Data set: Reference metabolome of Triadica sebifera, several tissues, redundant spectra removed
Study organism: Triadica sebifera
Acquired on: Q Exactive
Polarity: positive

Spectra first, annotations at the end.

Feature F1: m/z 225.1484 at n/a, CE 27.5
strong (>30%): 67.0550 [C5H7+ loss of C8H14O3] 79.0549 [C6H7+ loss of C7H14O3] 81.0706 [C6H9+ loss of C7H12O3] 85.0290 95.0861 [C7H11+ loss of C6H10O3] 99.0445 105.0704 [C8H9+ loss of C5H12O3] 107.0859 [C8H11+ loss of C5H10O3] 109.0653 [C7H9O+ loss of C6H12O2] 119.0857 [C9H11+ loss of C4H10O3] 123.0807 [C8H11O+ loss of C5H10O2] 123.1170 [C9H15+ loss of C4H6O3] 147.1167 [C11H15+ loss of C2H6O3] 161.1328 [C12H17+ loss of CH2O2 + H2O] 163.1116 [C11H15O+ loss of C2H6O2] 189.1275 [C13H17O+ loss of 2 H2O] 207.1379 [C13H19O2+ loss of H2O]
medium (5-30%): 69.0342 [C4H5O+ loss of C9H16O2] 69.0707 [C5H9+ loss of C8H12O3] 71.0500 91.0547 [C7H7+ loss of C6H14O3] 93.0704 [C7H9+ loss of C6H12O3] 95.0499 [C6H7O+ loss of C7H14O2] 97.0289 107.0494 [C7H7O+ loss of C6H14O2] 121.1013 [C9H13+ loss of C4H8O3] 149.0959 [C10H13O+ loss of C3H8O2] 225.1484 [C13H21O3+ (precursor)]
Feature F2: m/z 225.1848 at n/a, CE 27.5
strong (>30%): 67.0550 [C5H7+ loss of C9H18O2] 81.0706 [C6H9+ loss of C8H16O2] 95.0860 [C7H11+ loss of C7H14O2] 109.1015 [C8H13+ loss of C6H12O2] 123.1171 [C9H15+ loss of C5H10O2] 179.1794 [C13H23+ loss of CH2O2] 207.1744 [C14H23O+ loss of H2O]
medium (5-30%): 55.0551 [C4H7+ loss of C10H18O2] 57.0707 [C4H9+ loss of C10H16O2] 69.0707 [C5H9+ loss of C9H16O2] 71.0499 [C4H7O+ loss of C10H18O] 79.0548 [C6H7+ loss of C8H18O2] 83.0862 [C6H11+ loss of C8H14O2] 91.0548 [C7H7+ loss of C7H18O2] 93.0704 [C7H9+ loss of C7H16O2] 97.1018 [C7H13+ loss of C7H12O2] 105.0703 [C8H9+ loss of C6H16O2] 107.0496 [C7H7O+ loss of C7H18O] 107.0859 [C8H11+ loss of C6H14O2] 109.0652 [C7H9O+ loss of C7H16O] 119.0857 [C9H11+ loss of C5H14O2] 121.1015 [C9H13+ loss of C5H12O2] 135.1169 [C10H15+ loss of C4H10O2] 137.1325 [C10H17+ loss of C4H8O2] 167.0705 180.0417 189.1638 [C14H21+ loss of 2 H2O] 225.1851 [C14H25O2+ (precursor)]
Feature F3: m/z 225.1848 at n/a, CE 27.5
strong (>30%): 67.0550 [C5H7+ loss of C9H18O2] 81.0706 [C6H9+ loss of C8H16O2] 95.0860 [C7H11+ loss of C7H14O2] 109.1015 [C8H13+ loss of C6H12O2] 123.1171 [C9H15+ loss of C5H10O2] 179.1794 [C13H23+ loss of CH2O2] 207.1744 [C14H23O+ loss of H2O]
medium (5-30%): 55.0551 [C4H7+ loss of C10H18O2] 57.0707 [C4H9+ loss of C10H16O2] 69.0707 [C5H9+ loss of C9H16O2] 71.0499 [C4H7O+ loss of C10H18O] 79.0548 [C6H7+ loss of C8H18O2] 83.0862 [C6H11+ loss of C8H14O2] 91.0548 [C7H7+ loss of C7H18O2] 93.0704 [C7H9+ loss of C7H16O2] 97.1018 [C7H13+ loss of C7H12O2] 105.0703 [C8H9+ loss of C6H16O2] 107.0496 [C7H7O+ loss of C7H18O] 107.0859 [C8H11+ loss of C6H14O2] 109.0652 [C7H9O+ loss of C7H16O] 119.0857 [C9H11+ loss of C5H14O2] 121.1015 [C9H13+ loss of C5H12O2] 135.1169 [C10H15+ loss of C4H10O2] 137.1325 [C10H17+ loss of C4H8O2] 167.0705 180.0417 189.1638 [C14H21+ loss of 2 H2O] 225.1851 [C14H25O2+ (precursor)]
Feature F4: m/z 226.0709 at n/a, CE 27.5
strong (>30%): 194.0449 [C9H8NO4+ loss of CH4O]
medium (5-30%): 138.0550 [C7H8NO2+ loss of C3H4O3] 148.0394 [C8H6NO2+ loss of C2H6O3] 166.0500 [C8H8NO3+ loss of C2H4O2] 177.0185 [C9H5O4+ loss of CH7NO] 226.0711 [C10H12NO5+ (precursor)]
weak (<5%): 153.0183 [C7H5O4+ loss of C3H7NO]
Feature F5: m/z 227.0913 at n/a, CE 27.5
strong (>30%): 169.0496 [C8H9O4+ loss of C3H6O] 197.0445 [C9H9O5+ loss of C2H6] 212.0679 [C10H12O5+•]
medium (5-30%): 139.0390 [C7H7O3+ loss of C4H8O2] 141.0546 [C7H9O3+ loss of C4H6O2] 151.0390 [C8H7O3+ loss of C3H8O2] 167.0339 [C8H7O4+ loss of C3H8O] 167.0705 [C9H11O3+ loss of C2H4O2] 182.0574 227.0910 [C11H15O5+ (precursor)]
weak (<5%): 79.0549 [C6H7+ loss of C5H8O5] 95.0496 [C6H7O+ loss of C5H8O4] 113.0599 [C6H9O2+ loss of C5H6O3] 139.0755 [C8H11O2+ loss of C3H4O3]
Feature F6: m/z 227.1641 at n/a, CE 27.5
strong (>30%): 55.0551 [C4H7+ loss of C9H16O3] 67.0550 [C5H7+ loss of C8H16O3] 69.0342 [C4H5O+ loss of C9H18O2] 69.0706 [C5H9+ loss of C8H14O3] 71.0499 [C4H7O+ loss of C9H16O2] 79.0549 [C6H7+ loss of C7H16O3] 81.0706 [C6H9+ loss of C7H14O3] 91.0547 [C7H7+ loss of C6H16O3] 93.0703 [C7H9+ loss of C6H14O3] 95.0860 [C7H11+ loss of C6H12O3] 105.0701 [C8H9+ loss of C5H14O3] 107.0859 [C8H11+ loss of C5H12O3] 109.1015 [C8H13+ loss of C5H10O3] 121.0651 [C8H9O+ loss of C5H14O2] 121.1014 [C9H13+ loss of C4H10O3] 125.0962 [C8H13O+ loss of C5H10O2] 151.1116 [C10H15O+ loss of C3H8O2] 167.0705 191.1428 [C13H19O+ loss of 2 H2O]
medium (5-30%): 83.0497 [C5H7O+ loss of C8H16O2] 83.0862 [C6H11+ loss of C7H12O3] 97.1016 [C7H13+ loss of C6H10O3] 111.0806 [C7H11O+ loss of C6H12O2] 131.0856 [C10H11+ loss of C3H12O3] 133.1014 [C10H13+ loss of C3H10O3] 135.0805 143.0856 [C11H11+ loss of C2H12O3] 173.1326 [C13H17+ loss of 3 H2O]
Feature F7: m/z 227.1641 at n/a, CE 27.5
strong (>30%): 71.0499 [C4H7O+ loss of C9H16O2] 95.0497 [C6H7O+ loss of C7H16O2] 99.0445 [C5H7O2+ loss of C8H16O] 133.1012 [C10H13+ loss of C3H10O3] 167.0704
medium (5-30%): 55.0550 [C4H7+ loss of C9H16O3] 69.0706 [C5H9+ loss of C8H14O3] 81.0705 [C6H9+ loss of C7H14O3] 85.0654 [C5H9O+ loss of C8H14O2] 93.0704 [C7H9+ loss of C6H14O3] 95.0859 [C7H11+ loss of C6H12O3] 97.0652 [C6H9O+ loss of C7H14O2] 99.0808 [C6H11O+ loss of C7H12O2] 100.1124 105.0702 [C8H9+ loss of C5H14O3] 107.0859 [C8H11+ loss of C5H12O3] 109.0649 [C7H9O+ loss of C6H14O2] 109.1014 [C8H13+ loss of C5H10O3] 121.1015 [C9H13+ loss of C4H10O3] 125.0964 [C8H13O+ loss of C5H10O2] 139.1113 [C9H15O+ loss of C4H8O2] 149.1328 [C11H17+ loss of C2H6O3] 153.0910 [C9H13O2+ loss of C4H10O] 173.1325 [C13H17+ loss of 3 H2O] 177.0545 191.1432 [C13H19O+ loss of 2 H2O] 209.1525 227.1617 [C13H23O3+ (precursor)]
Feature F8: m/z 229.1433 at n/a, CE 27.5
strong (>30%): 67.0550 [C5H7+ loss of C7H14O4] 109.1015 [C8H13+ loss of C4H8O4]
medium (5-30%): 55.0551 [C4H7+ loss of C8H14O4] 57.0343 [C3H5O+ loss of C9H16O3] 59.0500 [C3H7O+ loss of C9H14O3] 81.0705 [C6H9+ loss of C6H12O4] 83.0860 [C6H11+ loss of C6H10O4] 91.0547 [C7H7+ loss of C5H14O4] 119.0858 [C9H11+ loss of C3H10O4] 173.1174 [C9H17O3+ loss of C3H4O] 229.1427 [C12H21O4+ (precursor)]
weak (<5%): 95.0860 [C7H11+ loss of C5H10O4]
Feature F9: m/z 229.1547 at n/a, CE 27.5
strong (>30%): 70.0659 [C4H8N+ loss of C7H13NO3] 142.0863 [C7H12NO2+ loss of C4H9NO] 229.1547 [C11H21N2O3+ (precursor)]
medium (5-30%): 58.0660 [C3H8N+ loss of C8H13NO3] 60.0816 [C3H10N+ loss of C8H11NO3] 124.0758 [C7H10NO+ loss of C4H11NO2]
weak (<5%): 56.9656 57.0343 [C3H5O+ loss of C8H16N2O2] 85.0288 [C4H5O2+ loss of C7H16N2O] 95.0610 [C5H7N2+ loss of C6H14O3] 96.0813 [C6H10N+ loss of C5H11NO3] 97.0289 [C5H5O2+ loss of C6H16N2O] 98.9756 114.0553 [C5H8NO2+ loss of C6H13NO] 119.0189 131.0189 148.0388 157.0449 183.1126 [C9H15N2O2+ loss of C2H6O]
Feature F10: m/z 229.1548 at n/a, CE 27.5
strong (>30%): 70.0659 [C4H8N+ loss of C7H13NO3] 142.0862 [C7H12NO2+ loss of C4H9NO] 229.1546 [C11H21N2O3+ (precursor)]
medium (5-30%): 58.0660 [C3H8N+ loss of C8H13NO3] 60.0816 [C3H10N+ loss of C8H11NO3] 114.0552 [C5H8NO2+ loss of C6H13NO]
weak (<5%): 96.0813 [C6H10N+ loss of C5H11NO3] 114.0913 [C6H12NO+ loss of C5H9NO2] 124.0759 [C7H10NO+ loss of C4H11NO2]
Feature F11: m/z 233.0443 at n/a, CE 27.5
strong (>30%): 131.0492 [C9H7O+ loss of C3H2O4] 159.0441 [C10H7O2+ loss of C2H2O3] 177.0546 [C10H9O3+ loss of C2O2] 187.0390 [C11H7O3+ loss of CH2O2] 205.0495 [C11H9O4+ loss of CO] 233.0445 [C12H9O5+ (precursor)]
medium (5-30%): 91.0548 93.0704 95.0496 103.0546 [C8H7+ loss of C4H2O5] 105.0702 121.0650 131.0856 145.1012 163.0390 [C9H7O3+ loss of C3H2O2] 173.0962 187.1117 191.0335 [C10H7O4+ loss of C2H2O] 215.0338 [C12H7O4+ loss of H2O]
weak (<5%): 79.0548 149.0599 [C9H9O2+ loss of C3O3] 149.0963 159.1170 215.1059
Feature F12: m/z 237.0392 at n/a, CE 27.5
strong (>30%): 163.0390 [C9H7O3+ loss of C2H2O3] 191.0338 [C10H7O4+ loss of CH2O2] 237.0393 [C11H9O6+ (precursor)]
medium (5-30%): 79.0549 91.0548 [C7H7+ loss of C4H2O6] 107.0495 [C7H7O+ loss of C4H2O5] 135.0441 [C8H7O2+ loss of C3H2O4] 139.0389 [C7H7O3+ loss of C4H2O3] 147.0439 [C9H7O2+ loss of C2H2O4] 209.0444 [C10H9O5+ loss of CO] 219.0287 [C11H7O5+ loss of H2O]
weak (<5%): 89.0391 [C7H5+ loss of C4H4O6] 117.0338 [C8H5O+ loss of C3H4O5] 119.0494 [C8H7O+ loss of C3H2O5] 145.0283 [C9H5O2+ loss of C2H4O4]
Feature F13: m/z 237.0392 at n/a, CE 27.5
strong (>30%): 163.0390 [C9H7O3+ loss of C2H2O3] 191.0339 [C10H7O4+ loss of CH2O2] 237.0393 [C11H9O6+ (precursor)]
medium (5-30%): 79.0549 91.0547 [C7H7+ loss of C4H2O6] 107.0496 [C7H7O+ loss of C4H2O5] 135.0441 [C8H7O2+ loss of C3H2O4] 139.0391 [C7H7O3+ loss of C4H2O3] 209.0445 [C10H9O5+ loss of CO] 219.0289 [C11H7O5+ loss of H2O]
weak (<5%): 117.0338 [C8H5O+ loss of C3H4O5] 145.0286 [C9H5O2+ loss of C2H4O4]
Feature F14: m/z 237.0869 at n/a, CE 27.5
strong (>30%): 146.0601 [C9H8NO+ loss of C2H5NO3]
medium (5-30%): 118.0654 [C8H8N+ loss of C3H5NO4] 128.0497 [C9H6N+ loss of C2H7NO4] 130.0652 [C9H8N+ loss of C2H5NO4] 136.0756 [C8H10NO+ loss of C3H3NO3] 148.0393 [C8H6NO2+ loss of C3H7NO2] 153.0180 [C7H5O4+ loss of C4H8N2] 157.0762 [C10H9N2+ loss of CH4O4] 174.0553 [C10H8NO2+ loss of CH5NO2] 191.0819 [C10H11N2O2+ loss of CH2O2] 203.0819 237.0889 [C11H13N2O4+ (precursor)]
weak (<5%): 55.0550 [C4H7+ loss of C7H6N2O4] 67.0550 [C5H7+ loss of C6H6N2O4] 69.0706 [C5H9+ loss of C6H4N2O4] 79.0550 [C6H7+ loss of C5H6N2O4] 81.0705 [C6H9+ loss of C5H4N2O4] 83.0498 [C5H7O+ loss of C6H6N2O3] 91.0545 [C7H7+ loss of C4H6N2O4] 173.0713 [C10H9N2O+ loss of CH2O2 + H2O] 192.0656 [C10H10NO3+ loss of CH3NO] 202.0498 [C11H8NO3+ loss of H2O + NH3] 220.0606 [C11H10NO4+ loss of NH3]
Feature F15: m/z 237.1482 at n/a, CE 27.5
strong (>30%): 109.0651 [C7H9O+ loss of C7H12O2] 145.1012 [C11H13+ loss of C3H8O3] 163.1117 [C11H15O+ loss of C3H6O2] 191.0338 237.1480 [C14H21O3+ (precursor)]
medium (5-30%): 57.0343 [C3H5O+ loss of C11H16O2] 67.0550 [C5H7+ loss of C9H14O3] 79.0549 [C6H7+ loss of C8H14O3] 81.0706 [C6H9+ loss of C8H12O3] 91.0548 [C7H7+ loss of C7H14O3] 93.0704 [C7H9+ loss of C7H12O3] 99.0445 [C5H7O2+ loss of C9H14O] 105.0702 [C8H9+ loss of C6H12O3] 107.0495 [C7H7O+ loss of C7H14O2] 107.0860 [C8H11+ loss of C6H10O3] 119.0857 [C9H11+ loss of C5H10O3] 121.1013 [C9H13+ loss of C5H8O3] 131.0858 [C10H11+ loss of C4H10O3] 135.0804 [C9H11O+ loss of C5H10O2] 135.1168 [C10H15+ loss of C4H6O3] 147.0804 [C10H11O+ loss of C4H10O2] 159.1170 [C12H15+ loss of C2H6O3] 163.0390 173.1326 [C13H17+ loss of CH2O2 + H2O] 191.0703 201.1274 [C14H17O+ loss of 2 H2O] 219.0297 219.1379 [C14H19O2+ loss of H2O]
Feature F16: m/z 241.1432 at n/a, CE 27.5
strong (>30%): 81.0705 [C6H9+ loss of C7H12O4] 93.0704 [C7H9+ loss of C6H12O4] 95.0860 [C7H11+ loss of C6H10O4] 98.9755 107.0859 [C8H11+ loss of C5H10O4] 135.1167 [C10H15+ loss of C3H6O4] 137.0960 [C9H13O+ loss of C4H8O3] 177.1273 [C12H17O+ loss of CH2O2 + H2O] 195.1380 [C12H19O2+ loss of CH2O2]
medium (5-30%): 67.0549 [C5H7+ loss of C8H14O4] 69.0343 [C4H5O+ loss of C9H16O3] 69.0706 [C5H9+ loss of C8H12O4] 79.0549 [C6H7+ loss of C7H14O4] 83.0498 [C5H7O+ loss of C8H14O3] 91.0549 [C7H7+ loss of C6H14O4] 93.0372 97.0288 [C5H5O2+ loss of C8H16O2] 105.0703 [C8H9+ loss of C5H12O4] 109.1014 [C8H13+ loss of C5H8O4] 111.0806 [C7H11O+ loss of C6H10O3] 116.9860 119.0859 [C9H11+ loss of C4H10O4] 121.0651 [C8H9O+ loss of C5H12O3] 121.1012 [C9H13+ loss of C4H8O4] 123.0806 [C8H11O+ loss of C5H10O3] 177.0072 181.0862 [C10H13O3+ loss of C3H8O] 223.1331 [C13H19O3+ loss of H2O]
Feature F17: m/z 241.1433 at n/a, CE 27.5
strong (>30%): 93.0703 [C7H9+ loss of C6H12O4] 98.9757 107.0858 [C8H11+ loss of C5H10O4] 135.1165 [C10H15+ loss of C3H6O4] 137.0962 [C9H13O+ loss of C4H8O3] 177.1275 [C12H17O+ loss of CH2O2 + H2O] 195.1381 [C12H19O2+ loss of CH2O2]
medium (5-30%): 55.0550 [C4H7+ loss of C9H14O4] 67.0549 [C5H7+ loss of C8H14O4] 69.0341 [C4H5O+ loss of C9H16O3] 69.0705 [C5H9+ loss of C8H12O4] 81.0704 [C6H9+ loss of C7H12O4] 91.0549 [C7H7+ loss of C6H14O4] 95.0860 [C7H11+ loss of C6H10O4] 99.0445 [C5H7O2+ loss of C8H14O2] 105.0705 [C8H9+ loss of C5H12O4] 119.0178 119.0857 [C9H11+ loss of C4H10O4] 121.0652 [C8H9O+ loss of C5H12O3] 121.1013 [C9H13+ loss of C4H8O4] 123.0807 [C8H11O+ loss of C5H10O3] 133.1013 [C10H13+ loss of C3H8O4] 135.0804 [C9H11O+ loss of C4H10O3] 139.0749 [C8H11O2+ loss of C5H10O2] 159.1167 [C12H15+ loss of CH6O4] 177.0069 181.0644 223.1325 [C13H19O3+ loss of H2O]
Feature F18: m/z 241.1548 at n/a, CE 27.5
strong (>30%): 241.1548 [C12H21N2O3+ (precursor)]
medium (5-30%): 58.0660 [C3H8N+ loss of C9H13NO3] 84.0815 [C5H10N+ loss of C7H11NO3] 196.0969 [C10H14NO3+ loss of C2H7N]
weak (<5%): 55.0551 [C4H7+ loss of C8H14N2O3] 56.9657 57.0342 [C3H5O+ loss of C9H16N2O2] 69.0342 [C4H5O+ loss of C8H16N2O2] 69.0705 [C5H9+ loss of C7H12N2O3] 70.0659 [C4H8N+ loss of C8H13NO3] 81.0341 [C5H5O+ loss of C7H16N2O2] 81.0706 [C6H9+ loss of C6H12N2O3] 85.0288 [C4H5O2+ loss of C8H16N2O] 93.0372 97.0288 [C5H5O2+ loss of C7H16N2O] 98.0970 [C6H12N+ loss of C6H9NO3] 98.9759 116.9864 128.1071 [C7H14NO+ loss of C5H7NO2] 134.9964 144.1020 [C7H14NO2+ loss of C5H7NO] 146.9965 152.0701 [C8H10NO2+ loss of C4H11NO] 155.0466 164.0517 168.1023 [C9H14NO2+ loss of C3H7NO] 177.0066 195.1216
Feature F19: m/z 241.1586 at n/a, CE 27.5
strong (>30%): 129.0701 [C10H9+ loss of C7H12O] 143.0856 [C11H11+ loss of C6H10O] 241.1588 [C17H21O+ (precursor)]
medium (5-30%): 55.0551 [C4H7+ loss of C13H14O] 79.0548 [C6H7+ loss of C11H14O] 91.0547 [C7H7+ loss of C10H14O] 128.0620 [C10H8+•] 131.0856 [C10H11+ loss of C7H10O] 141.0696 [C11H9+ loss of C6H12O] 142.0780 [C11H10+•] 155.0856 [C12H11+ loss of C5H10O] 156.0931 [C12H12+•] 157.0647 [C11H9O+ loss of C6H12] 157.1012 [C12H13+ loss of C5H8O] 165.0699 167.0855 [C13H11+ loss of C4H10O] 169.1013 [C13H13+ loss of C4H8O] 171.0801 [C12H11O+ loss of C5H10] 171.1167 [C13H15+ loss of C4H6O] 181.1015 [C14H13+ loss of C3H8O] 185.0960 [C13H13O+ loss of C4H8] 185.1320 [C14H17+ loss of C3H4O] 195.1171 [C15H15+ loss of C2H6O] 197.1324 [C15H17+ loss of C2H4O] 199.1117 [C14H15O+ loss of C3H6] 199.1480 [C15H19+ loss of C2H2O] 213.1637 [C16H21+ loss of CO] 223.1479 [C17H19+ loss of H2O]
Feature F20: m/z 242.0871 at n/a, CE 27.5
strong (>30%): 56.9658 57.0344 [C3H5O+ loss of C4H11NO7] 61.0293 [C2H5O2+ loss of C5H11NO6] 69.0341 [C4H5O+ loss of C3H11NO7] 73.0292 [C3H5O2+ loss of C4H11NO6] 85.0290 [C4H5O2+ loss of C3H11NO6] 97.0288 [C5H5O2+ loss of C2H11NO6] 115.0393 [C5H7O3+ loss of C2H9NO5] 147.0502 157.0131 [C6H5O5+ loss of CH11NO3] 189.0394 [C7H9O6+ loss of 2 H2O + NH3]
medium (5-30%): 55.0186 [C3H3O+ loss of C4H13NO7] 58.0659 71.0135 [C3H3O2+ loss of C4H13NO6] 98.9756 101.0237 [C4H5O3+ loss of C3H11NO5] 116.9859 119.0188 129.0184 [C5H5O4+ loss of C2H11NO4] 133.0346 143.0340 [C6H7O4+ loss of CH9NO4] 152.0706 157.0250 161.0292 161.0433 161.0558 170.0604 196.0602
Feature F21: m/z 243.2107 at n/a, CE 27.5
strong (>30%): 145.1012 [C11H13+ loss of C7H14] 159.1169 [C12H15+ loss of C6H12] 173.1324 [C13H17+ loss of C5H10] 243.2108 [C18H27+ (precursor)]
medium (5-30%): 57.0708 [C4H9+ loss of C14H18] 67.0550 [C5H7+ loss of C13H20] 69.0707 [C5H9+ loss of C13H18] 81.0705 [C6H9+ loss of C12H18] 91.0547 [C7H7+ loss of C11H20] 93.0703 [C7H9+ loss of C11H18] 95.0859 [C7H11+ loss of C11H16] 105.0703 [C8H9+ loss of C10H18] 107.0858 [C8H11+ loss of C10H16] 109.1016 [C8H13+ loss of C10H14] 117.0702 [C9H9+ loss of C9H18] 119.0857 [C9H11+ loss of C9H16] 121.1014 [C9H13+ loss of C9H14] 123.1170 [C9H15+ loss of C9H12] 131.0857 [C10H11+ loss of C8H16] 133.1013 [C10H13+ loss of C8H14] 143.0858 [C11H11+ loss of C7H16] 147.1167 [C11H15+ loss of C7H12] 157.1011 [C12H13+ loss of C6H14] 161.1326 [C12H17+ loss of C6H10] 185.1326 [C14H17+ loss of C4H10] 187.1480 [C14H19+ loss of C4H8] 201.1639 [C15H21+ loss of C3H6] 215.1795 [C16H23+ loss of C2H4]
Feature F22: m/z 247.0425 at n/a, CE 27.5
strong (>30%): 229.0318 [C7H10NaO7+ loss of H2O] 247.0427 [C7H12NaO8+ (precursor)]
weak (<5%): 119.0191

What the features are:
F1 (225.1484): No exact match. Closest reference: FA 18:2;O3 ([M+H-2H2O]+ 293.2111), shifted by -68.0626 (-C5H8). Ion formula C13H21O3+. The link is tentative.
F2 (225.1848): The ion is C14H25O2+.
F3 (225.1848): The ion is C14H25O2+.
F4 (226.0709): C10H12NO5+; most likely C10H11NO5 as [M+H]+. No structure assigned.
F5 (227.0913): C11H15O5+; most likely C11H14O5 as [M+H]+. No structure assigned.
F6 (227.1641): C13H23O3+; most likely C13H22O3 as [M+H]+. No structure assigned.
F7 (227.1641): C13H23O3+; most likely C13H22O3 as [M+H]+. No structure assigned.
F8 (229.1433): C12H21O4+; most likely C12H20O4 as [M+H]+. No structure assigned.
F9 (229.1547): The ion is C11H21N2O3+. Likely class: Carboxylic acids and derivatives.
Ranked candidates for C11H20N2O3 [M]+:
  Tmap, CC(C(=O)N1CCCC1C(=O)[O-])[N+](C)(C)C (30%)
  none of these (70%)
F10 (229.1548): The ion is C11H21N2O3+. Likely class: Carboxylic acids and derivatives.
Ranked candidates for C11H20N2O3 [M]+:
  Tmap, CC(C(=O)N1CCCC1C(=O)[O-])[N+](C)(C)C (30%)
  none of these (70%)
F11 (233.0443): C12H9O5+; most likely C12H8O5 as [M+H]+. No structure assigned.
F12 (237.0392): C11H9O6+; most likely C11H8O6 as [M+H]+. No structure assigned.
F13 (237.0392): C11H9O6+; most likely C11H8O6 as [M+H]+. No structure assigned.
F14 (237.0869): C11H13N2O4+; most likely C11H12N2O4 as [M+H]+. No structure assigned.
Ranked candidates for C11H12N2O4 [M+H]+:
  O=C(O)C1CC2(OO)c3ccccc3NC2N1 (21%)
  NC(CC12OOC1Nc1ccccc12)C(=O)O (11%)
  Formylkynurenine, NC(CC(=O)c1ccccc1NC=O)C(=O)O (8%)
  O=C(O)C1CC2c3ccccc3N(O)C2(O)N1 (7%)
  2-amino-3-[(3S)-3-hydroperoxyindol-3-yl]propanoic acid, NC(CC1(OO)C=Nc2ccccc21)C(=O)O (6%)
  none of these (47%)
F15 (237.1482): The ion is C14H21O3+.
F16 (241.1432): C13H21O4+; most likely C13H20O4 as [M+H]+. No structure assigned.
F17 (241.1433): C13H21O4+; most likely C13H20O4 as [M+H]+. No structure assigned.
F18 (241.1548): The ion is C12H21N2O3+. Likely class: Carboxylic acids and derivatives.
Ranked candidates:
  N,N-dimethyl-prolyl-proline, C[N+]1(C)CCCC1C(=O)N1CCCC1C(=O)O as [M]+ (30%)
  CN(C)CCC=CC(=O)N1CCCC1C(=O)O as [M+H]+ (in silico) (3%)
  none of these (67%)
F19 (241.1586): The ion is C17H21O+.
F20 (242.0871): The ion is C7H16NO8+.
F21 (243.2107): The ion is C18H27+.
Ranked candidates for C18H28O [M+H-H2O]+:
  CCC=CCC=CCC=CC=CC(O)CC=CCC (in silico) (4%)
  CCC=CCC=CC=CC(O)CC=CCC=CCC (in silico) (3%)
  CCC=CCC=CCC=CCC=CC=CC(O)CC (in silico) (3%)
  none of these (90%)
F22 (247.0425): C7H12NaO8+; most likely C7H12O8 as [M+Na]+. No structure assigned.
Ranked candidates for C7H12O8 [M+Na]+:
  2,3,4,5,6-pentahydroxy-7-oxoheptanoic acid, O=CC(O)C(O)C(O)C(O)C(O)C(=O)O (8%)
  2,3-dihydroxy-3-(3,4,5-trihydroxyoxolan-2-yl)propanoic acid, O=C(O)C(O)C(O)C1OC(O)C(O)C1O (5%)
  none of these (87%)
